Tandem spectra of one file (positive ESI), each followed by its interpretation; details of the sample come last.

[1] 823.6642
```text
146.9819; 1595 = C2H5NaO4P+,
600.6082; 256,
618.6184; 264,
640.6003; 9999,
641.6037; 3906,
764.5935; 4509 = C43H84NNaO6P+,
765.5958; 1911,
823.6671; 352 = precursor
```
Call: Ion C46H93N2NaO6P+, likely [M+Na]+ of C46H93N2O6P; structure open. Likely class: Sphingolipids. Estimated probability 0.98. RT = 23.7 min

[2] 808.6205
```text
91.0538; 840 = C7H7+,
93.0695; 655 = C7H9+,
95.0851; 858 = C7H11+,
105.0696; 814 = C8H9+,
107.0852; 641 = C8H11+,
119.0853; 1299 = C9H11+,
121.1010; 807 = C9H13+,
129.0544; 1012 = C6H9O3+,
131.0854; 657 = C10H11+,
133.1010; 1017 = C10H13+,
147.1167; 594 = C11H15+,
157.1010; 510 = C12H13+,
184.0731; 723 = C5H15NO4P+,
203.1792; 1771 = C15H23+,
269.2259; 968 = C20H29+,
350.3775; 2397 = C24H48N+,
361.2731; 9999 = C23H37O3+,
448.3542; 4506 = C24H51NO4P+
```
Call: Ion formula C47H87NO7P+; adduct and structure open. Likely class: Glycerophospholipids. Estimated probability 0.99. RT = 24.1 min

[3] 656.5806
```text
95.0851; 1102 = C7H11+,
109.1009; 1140 = C8H13+,
123.1166; 295,
165.1635; 270,
183.1741; 2018 = C12H23O+,
411.3459; 204,
439.3774; 9999 = C27H51O4+
```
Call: [M+NH4]+ of TG 36:0, C39H74O6 (rule-based lipid annotation). RT = 24.4 min

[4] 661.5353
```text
95.0852; 536 = C7H11+,
109.1009; 539 = C8H13+,
123.1166; 177,
183.1742; 1079 = C12H23O+,
411.3464; 265 = C25H47O4+,
433.3278; 173,
439.3777; 6611 = C27H51O4+,
461.3593; 3886 = C27H50NaO4+,
467.4084; 203,
661.5372; 9999 = precursor
```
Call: Ion formula probably C39H74NaO6+. RT = 24.4 min

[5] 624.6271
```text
95.0852; 304 = C7H11+,
109.1009; 229 = C8H13+,
238.2526; 579 = C16H32N+,
256.2633; 1088 = C16H34NO+,
266.2839; 1720 = C18H36N+,
274.2738; 233 = C16H36NO2+,
284.2945; 3232 = C18H38NO+,
302.3048; 539 = C18H40NO2+,
340.3568; 1772 = C22H46NO+,
368.3881; 680 = C24H50NO+,
588.6075; 783 = C40H78NO+,
606.6172; 9999 = C40H80NO2+
```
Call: [M+H]+ of Cer 40:0;O2, C40H81NO3; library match, given at the level the spectrum supports. (ceramide). RT = 24.8 min

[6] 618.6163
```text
250.2809; 1172,
264.2690; 6259 = C18H34N+,
282.3020; 542,
354.4040; 415,
588.6078; 1550 = C40H78NO+,
600.6035; 9999
```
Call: Cer 18:1;O2/23:0, C41H81NO3, [M+H-H2O]+; ceramide by its class-specific fragments. RT = 25.0 min

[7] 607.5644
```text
95.0851; 2649 = C7H11+,
97.1007; 1368 = C7H13+,
99.0801; 60,
109.1009; 1975 = C8H13+,
111.1164; 876 = C8H15+,
123.1166; 1261 = C9H15+,
125.1322; 184 = C9H17+,
137.1323; 643 = C10H17+,
151.1477; 284 = C11H19+,
165.1635; 128 = C12H21+,
179.1790; 90,
193.1948; 103,
249.2572; 399 = C18H33+,
267.2676; 1371 = C18H35O+,
495.2650; 193,
551.3303; 63,
607.5644; 9999 = precursor
```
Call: Ion formula C39H75O4+; adduct and structure open. Likely class: Glycerolipids. Estimated probability 1.00. RT = 25.1 min

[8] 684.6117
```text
95.0851; 1055 = C7H11+,
97.1008; 226,
109.1009; 1081 = C8H13+,
123.1166; 407 = C9H15+,
183.1741; 1697 = C12H23O+,
211.2053; 703 = C14H27O+,
439.3774; 5380 = C27H51O4+,
467.4082; 9999 = C29H55O4+,
468.4113; 394
```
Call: [M+NH4]+ of TG 38:0, C41H78O6 (rule-based lipid annotation). Only the total of carbons and double bonds is known. RT = 25.2 min

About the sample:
Sample origin: Homo sapiens
Acquired on: LTQ Velos ETD
Preparation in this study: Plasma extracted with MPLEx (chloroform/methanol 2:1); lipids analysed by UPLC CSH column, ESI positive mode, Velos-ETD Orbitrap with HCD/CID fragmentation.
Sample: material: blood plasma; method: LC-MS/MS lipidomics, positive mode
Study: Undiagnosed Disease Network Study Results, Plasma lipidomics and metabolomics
